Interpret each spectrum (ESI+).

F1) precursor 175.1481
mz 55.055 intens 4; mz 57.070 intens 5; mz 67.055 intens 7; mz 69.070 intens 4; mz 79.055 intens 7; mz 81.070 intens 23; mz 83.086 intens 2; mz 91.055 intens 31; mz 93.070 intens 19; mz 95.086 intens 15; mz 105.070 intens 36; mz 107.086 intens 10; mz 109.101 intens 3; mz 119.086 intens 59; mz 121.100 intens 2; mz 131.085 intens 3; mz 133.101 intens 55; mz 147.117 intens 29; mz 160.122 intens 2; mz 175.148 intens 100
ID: The ion is C13H19+. RT = 248 s.
Assigned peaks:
175.148 C13H19+ precursor
147.117 C11H15+ loss of C2H4
133.101 C10H13+ loss of C3H6
131.085 C10H11+ loss of C3H8
119.086 C9H11+ loss of C4H8
109.101 C8H13+ loss of C5H6
107.086 C8H11+ loss of C5H8
105.070 C8H9+ loss of C5H10
95.086 C7H11+ loss of C6H8
93.070 C7H9+ loss of C6H10
91.055 C7H7+ loss of C6H12
81.070 C6H9+ loss of C7H10
79.055 C6H7+ loss of C7H12
69.070 C5H9+ loss of C8H10
67.055 C5H7+ loss of C8H12
57.070 C4H9+ loss of C9H10
55.055 C4H7+ loss of C9H12

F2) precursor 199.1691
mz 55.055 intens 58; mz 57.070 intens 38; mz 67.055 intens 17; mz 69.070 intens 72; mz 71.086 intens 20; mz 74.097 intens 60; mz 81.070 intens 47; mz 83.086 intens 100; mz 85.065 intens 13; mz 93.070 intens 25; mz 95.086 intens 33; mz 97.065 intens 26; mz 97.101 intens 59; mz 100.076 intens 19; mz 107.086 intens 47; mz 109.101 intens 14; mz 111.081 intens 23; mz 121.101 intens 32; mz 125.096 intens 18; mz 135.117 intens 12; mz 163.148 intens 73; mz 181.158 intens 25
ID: The ion is C12H23O2+. RT = 249 s.
Assigned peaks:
181.158 C12H21O+ loss of H2O
163.148 C12H19+ loss of 2 H2O
135.117 C10H15+ loss of C2H8O2
125.096 C8H13O+ loss of C4H10O
121.101 C9H13+ loss of C3H10O2
111.081 C7H11O+ loss of C5H12O
109.101 C8H13+ loss of C4H10O2
107.086 C8H11+ loss of C4H12O2
97.101 C7H13+ loss of C5H10O2
97.065 C6H9O+ loss of C6H14O
95.086 C7H11+ loss of C5H12O2
93.070 C7H9+ loss of C5H14O2
85.065 C5H9O+ loss of C7H14O
83.086 C6H11+ loss of C6H12O2
81.070 C6H9+ loss of C6H14O2
71.086 C5H11+ loss of C7H12O2
69.070 C5H9+ loss of C7H14O2
67.055 C5H7+ loss of C7H16O2
57.070 C4H9+ loss of C8H14O2
55.055 C4H7+ loss of C8H16O2
Chance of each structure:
5-Dodecanolide, CCCCCCCC1CCCC(=O)O1 as [M+H]+: 30%
3-hydroxylauric acid, CCCCCCCCCC(O)CC(=O)O as [M+H-H2O]+: 3%
none of these: 67%

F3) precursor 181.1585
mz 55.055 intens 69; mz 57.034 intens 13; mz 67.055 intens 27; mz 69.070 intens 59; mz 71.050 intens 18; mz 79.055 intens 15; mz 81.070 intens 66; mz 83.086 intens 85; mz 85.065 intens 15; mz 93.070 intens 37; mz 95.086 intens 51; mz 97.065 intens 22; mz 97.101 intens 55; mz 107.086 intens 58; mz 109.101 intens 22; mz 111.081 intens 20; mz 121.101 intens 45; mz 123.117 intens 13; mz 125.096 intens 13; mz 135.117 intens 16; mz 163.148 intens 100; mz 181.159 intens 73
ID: The ion is C12H21O+. RT = 250 s.
Assigned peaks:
181.159 C12H21O+ precursor
163.148 C12H19+ loss of H2O
135.117 C10H15+ loss of C2H6O
125.096 C8H13O+ loss of C4H8
123.117 C9H15+ loss of C3H6O
121.101 C9H13+ loss of C3H8O
111.081 C7H11O+ loss of C5H10
109.101 C8H13+ loss of C4H8O
107.086 C8H11+ loss of C4H10O
97.101 C7H13+ loss of C5H8O
97.065 C6H9O+ loss of C6H12
95.086 C7H11+ loss of C5H10O
93.070 C7H9+ loss of C5H12O
85.065 C5H9O+ loss of C7H12
83.086 C6H11+ loss of C6H10O
81.070 C6H9+ loss of C6H12O
79.055 C6H7+ loss of C6H14O
71.050 C4H7O+ loss of C8H14
69.070 C5H9+ loss of C7H12O
67.055 C5H7+ loss of C7H14O
57.034 C3H5O+ loss of C9H16
55.055 C4H7+ loss of C8H14O

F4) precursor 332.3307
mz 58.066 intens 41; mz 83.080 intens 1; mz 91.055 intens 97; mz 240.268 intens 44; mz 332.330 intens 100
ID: Benzyl-dimethyl-tetradecylammonium, CCCCCCCCCCCCCC[N+](C)(C)Cc1ccccc1 or a close isomer (C23H42N, [M]+). Likely class: Benzene and substituted derivatives. RT = 250 s.
Assigned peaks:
332.330 C23H42N+ precursor
240.268 C16H34N+ loss of C7H8
91.055 C7H7+
58.066 C3H8N+
Chance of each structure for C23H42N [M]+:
Benzyl-dimethyl-tetradecylammonium, CCCCCCCCCCCCCC[N+](C)(C)Cc1ccccc1: 97%
none of these: 3%

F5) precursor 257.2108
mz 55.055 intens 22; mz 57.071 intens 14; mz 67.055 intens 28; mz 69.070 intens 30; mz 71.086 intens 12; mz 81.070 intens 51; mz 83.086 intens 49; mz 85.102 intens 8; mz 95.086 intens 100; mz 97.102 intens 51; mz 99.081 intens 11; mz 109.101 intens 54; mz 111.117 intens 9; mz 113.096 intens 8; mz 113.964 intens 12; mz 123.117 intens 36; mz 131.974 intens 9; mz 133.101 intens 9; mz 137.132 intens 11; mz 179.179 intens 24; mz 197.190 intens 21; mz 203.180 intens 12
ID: Level 3: related to the [M+H-H2O]+ ion of 9,10-Dihydroxystearic acid, CCCCCCCCC(O)C(O)CCCCCCCC(=O)O, with -C3H6 (-42.0470 Da). That gives C15H29O3+. The formula is firmer than the structure. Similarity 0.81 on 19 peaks. RT = 251 s.
Assigned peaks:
203.180 C15H23+ loss of 3 H2O
133.101 C10H13+ loss of C5H16O3
123.117 C9H15+ loss of C6H14O3
113.096 C7H13O+ loss of C8H16O2
111.117 C8H15+ loss of C7H14O3
109.101 C8H13+ loss of C7H16O3
99.081 C6H11O+ loss of C9H18O2
97.102 C7H13+ loss of C8H16O3
95.086 C7H11+ loss of C8H18O3
85.102 C6H13+ loss of C9H16O3
83.086 C6H11+ loss of C9H18O3
81.070 C6H9+ loss of C9H20O3
71.086 C5H11+ loss of C10H18O3
69.070 C5H9+ loss of C10H20O3
67.055 C5H7+ loss of C10H22O3
57.071 C4H9+
55.055 C4H7+

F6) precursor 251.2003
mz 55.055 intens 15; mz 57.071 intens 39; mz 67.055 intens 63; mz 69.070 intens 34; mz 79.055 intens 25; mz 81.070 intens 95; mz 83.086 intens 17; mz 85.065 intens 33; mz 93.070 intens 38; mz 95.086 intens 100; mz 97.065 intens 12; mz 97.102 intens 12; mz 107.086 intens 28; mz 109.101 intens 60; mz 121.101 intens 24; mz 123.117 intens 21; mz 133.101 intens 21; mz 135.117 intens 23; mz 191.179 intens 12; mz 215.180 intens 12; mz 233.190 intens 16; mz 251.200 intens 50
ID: The ion is C16H27O2+. Likely class: Fatty Acyls. RT = 251 s.
Assigned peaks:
251.200 C16H27O2+ precursor
233.190 C16H25O+ loss of H2O
215.180 C16H23+ loss of 2 H2O
191.179 C14H23+ loss of C2H4O2
135.117 C10H15+ loss of C6H12O2
133.101 C10H13+ loss of C6H14O2
123.117 C9H15+ loss of C7H12O2
121.101 C9H13+ loss of C7H14O2
109.101 C8H13+ loss of C8H14O2
107.086 C8H11+ loss of C8H16O2
97.102 C7H13+ loss of C9H14O2
97.065 C6H9O+ loss of C10H18O
95.086 C7H11+ loss of C9H16O2
93.070 C7H9+ loss of C9H18O2
85.065 C5H9O+ loss of C11H18O
83.086 C6H11+ loss of C10H16O2
81.070 C6H9+ loss of C10H18O2
79.055 C6H7+ loss of C10H20O2
69.070 C5H9+ loss of C11H18O2
67.055 C5H7+ loss of C11H20O2
57.071 C4H9+ loss of C12H18O2
55.055 C4H7+ loss of C12H20O2

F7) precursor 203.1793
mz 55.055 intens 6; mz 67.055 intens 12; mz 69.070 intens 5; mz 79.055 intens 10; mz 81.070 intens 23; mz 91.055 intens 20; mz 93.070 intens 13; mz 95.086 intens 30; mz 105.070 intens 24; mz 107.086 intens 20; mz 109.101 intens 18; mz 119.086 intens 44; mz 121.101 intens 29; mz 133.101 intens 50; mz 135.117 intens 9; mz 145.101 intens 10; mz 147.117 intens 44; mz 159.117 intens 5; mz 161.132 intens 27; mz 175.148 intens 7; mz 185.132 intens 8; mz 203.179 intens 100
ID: The ion is C15H23+. RT = 251 s.
Assigned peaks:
203.179 C15H23+ precursor
175.148 C13H19+ loss of C2H4
161.132 C12H17+ loss of C3H6
159.117 C12H15+ loss of C3H8
147.117 C11H15+ loss of C4H8
145.101 C11H13+ loss of C4H10
135.117 C10H15+ loss of C5H8
133.101 C10H13+ loss of C5H10
121.101 C9H13+ loss of C6H10
119.086 C9H11+ loss of C6H12
109.101 C8H13+ loss of C7H10
107.086 C8H11+ loss of C7H12
105.070 C8H9+ loss of C7H14
95.086 C7H11+ loss of C8H12
93.070 C7H9+ loss of C8H14
91.055 C7H7+ loss of C8H16
81.070 C6H9+ loss of C9H14
79.055 C6H7+ loss of C9H16
69.070 C5H9+ loss of C10H14
67.055 C5H7+ loss of C10H16
55.055 C4H7+ loss of C11H16

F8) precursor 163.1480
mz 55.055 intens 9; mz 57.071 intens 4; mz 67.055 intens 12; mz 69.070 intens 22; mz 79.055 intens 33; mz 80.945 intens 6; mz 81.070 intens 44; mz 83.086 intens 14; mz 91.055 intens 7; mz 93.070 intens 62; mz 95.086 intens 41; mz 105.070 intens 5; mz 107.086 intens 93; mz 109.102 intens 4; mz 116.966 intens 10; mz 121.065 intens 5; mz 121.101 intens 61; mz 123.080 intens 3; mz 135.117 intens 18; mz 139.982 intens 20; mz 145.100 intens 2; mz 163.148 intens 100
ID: The ion is C12H19+. May be an in-source fragment. RT = 252 s.
Assigned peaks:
163.148 C12H19+ precursor
135.117 C10H15+ loss of C2H4
121.101 C9H13+ loss of C3H6
107.086 C8H11+ loss of C4H8
105.070 C8H9+ loss of C4H10
95.086 C7H11+ loss of C5H8
93.070 C7H9+ loss of C5H10
91.055 C7H7+ loss of C5H12
83.086 C6H11+ loss of C6H8
81.070 C6H9+ loss of C6H10
79.055 C6H7+ loss of C6H12
69.070 C5H9+ loss of C7H10
67.055 C5H7+ loss of C7H12
57.071 C4H9+ loss of C8H10
55.055 C4H7+ loss of C8H12

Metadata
Sample origin: Streptomyces sp.
Acquired on: Q Exactive HF
Dataset: Tuebingen Natural Product discover Class
